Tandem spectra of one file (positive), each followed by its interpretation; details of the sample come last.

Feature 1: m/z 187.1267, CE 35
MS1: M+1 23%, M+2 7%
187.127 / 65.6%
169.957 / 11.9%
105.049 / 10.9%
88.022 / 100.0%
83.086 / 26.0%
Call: The ion is C9H19N2S+. Estimated probability 0.93. RT = 24.6 min.
Chance of each structure for C9H18N2S [M+H]+: CSCC(N)=NC1CCCCC1 (in silico) (0.09); 3-butyl-2,3,6,7-tetrahydro-1,4-thiazepin-5-amine, CCCCC1CSCCC(N)=N1 (0.04); 3-cyclohexyl-1,1-dimethylthiourea, CN(C)C(=S)NC1CCCCC1 (0.04); 1-cyclohexyl-3-ethylthiourea, CCNC(=S)NC1CCCCC1 (0.04); not listed (0.79)
Peaks: 83.086: C6H11+; 88.022: C3H6NS+ (C6H13N lost); 105.049: C3H9N2S+ (C6H10 lost); 187.127: C9H19N2S+ precursor

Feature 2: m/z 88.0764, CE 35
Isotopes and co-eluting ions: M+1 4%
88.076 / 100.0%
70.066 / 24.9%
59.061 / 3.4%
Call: C4H10NO+; most likely C4H9NO as [M+H]+. No structure assigned. Estimated probability 0.95. RT = 21.9 min.
Peaks: 70.066: C4H8N+ (H2O lost); 88.076: C4H10NO+ precursor

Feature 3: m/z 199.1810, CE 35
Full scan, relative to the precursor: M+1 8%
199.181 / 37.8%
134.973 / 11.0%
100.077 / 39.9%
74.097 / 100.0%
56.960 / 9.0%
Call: C11H23N2O+; most likely C11H22N2O as [M+H]+. No structure assigned. Likely class: Organic carbonic acids and derivatives. Estimated probability 0.90. RT = 14.9 min.
Chance of each structure for C11H22N2O [M+H]+: 3-cyclohexyl-1,1-diethylurea, CCN(CC)C(=O)NC1CCCCC1 (0.43); not listed (0.57)
Peaks: 74.097: C4H12N+; 100.077: C5H10NO+ (C6H13N lost); 199.181: C11H23N2O+ precursor

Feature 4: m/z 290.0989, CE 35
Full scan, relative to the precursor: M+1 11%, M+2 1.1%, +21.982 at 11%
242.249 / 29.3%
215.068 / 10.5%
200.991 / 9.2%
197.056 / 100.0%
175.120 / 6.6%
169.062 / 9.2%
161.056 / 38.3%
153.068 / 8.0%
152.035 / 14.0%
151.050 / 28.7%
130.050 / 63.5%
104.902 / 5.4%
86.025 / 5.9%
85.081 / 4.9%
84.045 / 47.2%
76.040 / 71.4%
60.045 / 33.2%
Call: The ion is C10H16N3O7+. Likely class: Carboxylic acids and derivatives. Estimated probability 1.00. RT = 10.1 min.
Chance of each structure for C10H15N3O7 [M+H]+: NC(CCC(=O)NC(C=O)C(=O)NCC(=O)O)C(=O)O (in silico) (0.19); not listed (0.81)
Peaks: 60.045: C2H6NO+; 76.040: C2H6NO2+; 84.045: C4H6NO+; 86.025: C3H4NO2+; 130.050: C5H8NO3+; 151.050: C7H7N2O2+; 152.035: C7H6NO3+; 153.068: C7H9N2O2+; 161.056: C5H9N2O4+; 169.062: C7H9N2O3+; 197.056: C8H9N2O4+ (C2H7NO3 lost); 215.068: C8H11N2O5+ (C2H5NO2 lost)

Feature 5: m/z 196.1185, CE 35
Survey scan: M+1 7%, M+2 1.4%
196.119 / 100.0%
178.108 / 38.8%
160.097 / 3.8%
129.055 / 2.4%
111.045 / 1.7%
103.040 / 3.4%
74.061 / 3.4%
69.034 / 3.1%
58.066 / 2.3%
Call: C7H17NO5, seen as [M+H]+. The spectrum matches meglumine, CNCC(O)C(O)C(O)C(O)CO (MSI level 2). Compound class: Organooxygen compounds. RT = 11.3 min.
Peaks: 58.066: C3H8N+; 69.034: C4H5O+; 74.061: C3H8NO+; 103.040: C4H7O3+ (C3H11NO2 lost); 111.045: C6H7O2+ (CH11NO3 lost); 129.055: C6H9O3+ (CH9NO2 lost); 160.097: C7H14NO3+ (2 H2O lost); 178.108: C7H16NO4+ (H2O lost); 196.119: C7H18NO5+ precursor

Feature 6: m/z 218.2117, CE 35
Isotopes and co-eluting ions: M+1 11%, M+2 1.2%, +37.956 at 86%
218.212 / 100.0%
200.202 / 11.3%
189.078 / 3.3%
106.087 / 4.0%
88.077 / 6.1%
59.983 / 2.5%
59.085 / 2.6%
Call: The ion is C12H28NO2+. Estimated probability 1.00. RT = 23.2 min.
Peaks: 200.202: C12H26NO+ (H2O lost); 218.212: C12H28NO2+ precursor

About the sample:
Organism: Mus musculus
MS platform: Thermo Q Exactive Orbitrap
Material: fetal heart
Health: diabetic pregnancy (hyperglycemic)
Time: embryonic day 10
Genotype: Akita diabetic dam
Treatment: 13C-glucose infusion of dam for 3 hours
Study: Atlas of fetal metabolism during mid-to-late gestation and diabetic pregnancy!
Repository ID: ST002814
